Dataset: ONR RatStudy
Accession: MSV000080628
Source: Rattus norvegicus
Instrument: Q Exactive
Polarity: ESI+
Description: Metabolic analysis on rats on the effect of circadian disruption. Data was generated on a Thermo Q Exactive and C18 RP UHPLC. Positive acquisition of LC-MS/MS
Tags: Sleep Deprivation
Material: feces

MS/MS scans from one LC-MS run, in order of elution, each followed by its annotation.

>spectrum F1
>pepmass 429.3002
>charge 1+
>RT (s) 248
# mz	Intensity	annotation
95.0856	100	C7H11+
411.2855	99
393.2773	91	C27H37O2+
81.0701	81	C6H9+
109.1012	77	C8H13+
107.0857	76	C8H11+
159.1173	74	C12H15+
145.1015	70	C11H13+
121.1013	69	C9H13+
157.1013	55	C12H13+
93.0698	55	C7H9+
147.1171	53	C11H15+
133.1012	52	C10H13+
251.1802	51	C19H23+
Result: Ion formula C27H41O4+; adduct and structure open. Class: Steroids and steroid derivatives.

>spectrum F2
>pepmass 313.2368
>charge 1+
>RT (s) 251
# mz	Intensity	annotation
295.2262	100	C18H31O3+
141.1274	65
277.2159	63	C18H29O2+
99.0805	49	C6H11O+
71.0859	42	C5H11+
81.0701	32	C6H9+
95.0856	29	C7H11+
169.1225	27	C10H17O2+
107.0856	23	C8H11+
67.0546	22	C5H7+
93.0699	21	C7H9+
163.1121	21	C11H15O+
109.1014	21	C8H13+
296.2293	20
Result: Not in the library, but it fragments like FA 18:2;O offset by +15.9949 = +O. Ion C18H33O4+, neutral C18H32O4. The link is tentative.

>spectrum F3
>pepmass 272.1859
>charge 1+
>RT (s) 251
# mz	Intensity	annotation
195.1380	100	C12H19O2+
255.1590	52	C14H23O4+
196.1414	15
256.1625	9
109.1012	8	C8H13+
139.0752	6	C8H11O2+
149.1328	5	C11H17+
151.1485	5	C11H19+
95.0856	4	C7H11+
191.1433	4	C13H19O+
57.0703	4
167.1434	4
137.0962	3
193.1584	3
Result: Ion formula C14H26NO4+; adduct and structure open.

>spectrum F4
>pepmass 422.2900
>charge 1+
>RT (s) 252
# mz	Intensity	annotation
405.2637	100	C24H37O5+
130.0652	100
168.1020	46	C9H14NO2+
341.2477	31	C23H33O2+
180.1020	26	C10H14NO2+
95.0856	24	C7H11+
93.0699	22	C7H9+
293.1857	21
351.2323	20	C24H31O2+
387.2534	17	C24H35O4+
369.2427	16	C24H33O3+
145.1012	16	C11H13+
105.0700	15	C8H9+
323.2365	14	C23H31O+
Result: Ion formula C24H40NO5+; adduct and structure open. Class: Steroids and steroid derivatives.

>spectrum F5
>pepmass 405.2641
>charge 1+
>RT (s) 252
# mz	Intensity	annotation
105.0699	100	C8H9+
341.2474	82	C23H33O2+
387.2531	75	C24H35O4+
369.2430	65	C24H33O3+
351.2317	49	C24H31O2+
107.0855	46	C8H11+
95.0856	39	C7H11+
145.1012	39	C11H13+
93.0699	35	C7H9+
147.1169	33	C11H15+
81.0701	31	C6H9+
133.1012	31	C10H13+
405.2646	30	precursor
159.1168	29	C12H15+
Result: Ion formula C24H37O5+; adduct and structure open. Class: Steroids and steroid derivatives.

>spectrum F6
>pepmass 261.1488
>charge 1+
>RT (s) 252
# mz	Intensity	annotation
215.1433	100	C15H19O+
243.1378	91	C16H19O2+
163.0754	38	C10H11O2+
201.1275	34	C14H17O+
261.1490	24	precursor
244.1412	20
135.0804	18	C9H11O+
187.1117	18	C13H15O+
99.0441	18	C5H7O2+
216.1467	17
173.0964	14	C12H13O+
225.1281	10	C16H17O+
161.0961	10	C11H13O+
173.1327	8	C13H17+
Result: Ion formula C16H21O3+; adduct and structure open.
Ranked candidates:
CC(C=Cc1c(C)cc(O)c(C)c1C)=CCC(=O)O as [M+H]+ (12%)
C=C1C=C(CCC(C)(O)CCC(=O)O)C(=O)C(C)=C1C as [M+H-H2O]+ (3%)
none of these (85%)

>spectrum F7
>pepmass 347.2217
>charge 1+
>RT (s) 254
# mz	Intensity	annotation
347.2219	100	precursor
109.1014	14	C8H13+
119.0855	12	C9H11+
95.0856	12	C7H11+
85.0650	11	C5H9O+
145.1012	10	C11H13+
283.1689	9	C19H23O2+
159.1171	7	C12H15+
311.1994	7	C21H27O2+
121.1013	7	C9H13+
81.0702	7	C6H9+
107.0856	7	C8H11+
283.2053	7	C20H27O+
133.1014	7	C10H13+
Result: C21H31O4+; most likely C21H30O4 as [M+H]+. No structure assigned.
Ranked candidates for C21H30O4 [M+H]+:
CC(=O)C1CCC2C3=CC(=O)C4CC(O)C(O)CC4(C)C3CCC12C (21%)
CC(=O)C1CCC2C3CCC4=CC(=O)C(O)(O)CC4(C)C3CCC12C (9%)
CC(=O)C1CCC2C3CCC4=CC(=O)C(O)C(O)C4(C)C3CCC12C (8%)
none of these (62%)

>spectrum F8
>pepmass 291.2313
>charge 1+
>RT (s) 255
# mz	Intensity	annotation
149.1326	100	C11H17+
135.1168	77	C10H15+
273.2210	54	C19H29O+
81.0701	50	C6H9+
255.2106	46	C19H27+
95.0856	45	C7H11+
121.1012	37	C9H13+
191.1433	35	C13H19O+
291.2307	34	precursor
109.1013	34	C8H13+
93.0699	31	C7H9+
147.1168	31	C11H15+
107.0856	29	C8H11+
209.1535	27	C13H21O2+
Result: C19H31O2+; most likely C19H30O2 as [M+H]+. No structure assigned.
Ranked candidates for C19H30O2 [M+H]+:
androst-5-en-3beta,17beta-diol, CC12CCC(O)CC1=CCC1C2CCC2(C)C(O)CCC12 (11%)
none of these (89%)

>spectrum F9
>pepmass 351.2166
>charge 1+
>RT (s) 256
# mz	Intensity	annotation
333.2058	100	C20H29O4+
173.1325	43	C13H17+
334.2094	25
287.2000	22	C19H27O2+
351.2143	21	precursor
241.1953	20	C18H25+
159.1170	16	C12H15+
203.1066	16	C13H15O2+
243.2107	15	C18H27+
259.2053	15	C18H27O+
315.2315	14
271.2050	12	C19H27O+
107.0857	10	C8H11+
109.1012	10	C8H13+
Result: Ion formula C20H31O5+; adduct and structure open.

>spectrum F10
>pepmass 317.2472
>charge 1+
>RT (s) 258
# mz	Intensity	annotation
317.2468	100	precursor
149.1326	38	C11H17+
135.1168	21	C10H15+
257.2263	18	C19H29+
180.1019	15
107.0855	14	C8H11+
121.1012	13	C9H13+
93.0700	13	C7H9+
81.0701	12	C6H9+
299.2358	12	C21H31O+
109.1012	11	C8H13+
147.1168	11	C11H15+
95.0855	11	C7H11+
161.1327	10	C12H17+
Result: Ion formula C21H33O2+; adduct and structure open.

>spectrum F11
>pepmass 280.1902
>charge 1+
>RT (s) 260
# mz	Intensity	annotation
149.0961	100	C10H13O+
245.1535	38	C16H21O2+
150.0995	11
127.0753	9	C7H11O2+
246.1568	7
137.0961	6	C9H13O+
263.1638	5	C16H23O3+
201.1273	4	C14H17O+
81.0701	3
227.1436	2
95.0855	2
85.0649	2
67.0546	2
203.1430	2
Result: Ion formula C16H26NO3+; adduct and structure open.

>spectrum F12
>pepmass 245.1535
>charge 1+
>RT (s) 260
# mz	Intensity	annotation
245.1536	100	precursor
201.1274	76	C14H17O+
149.0962	63	C10H13O+
203.1431	34	C14H19O+
227.1432	30	C16H19O+
202.1308	14
189.1274	8	C13H17O+
204.1465	6
81.0700	6	C6H9+
150.0995	6
228.1470	6
212.1192	4
165.0910	3	C10H13O2+
175.1118	3	C12H15O+
Result: Ion formula C16H21O2+; adduct and structure open.
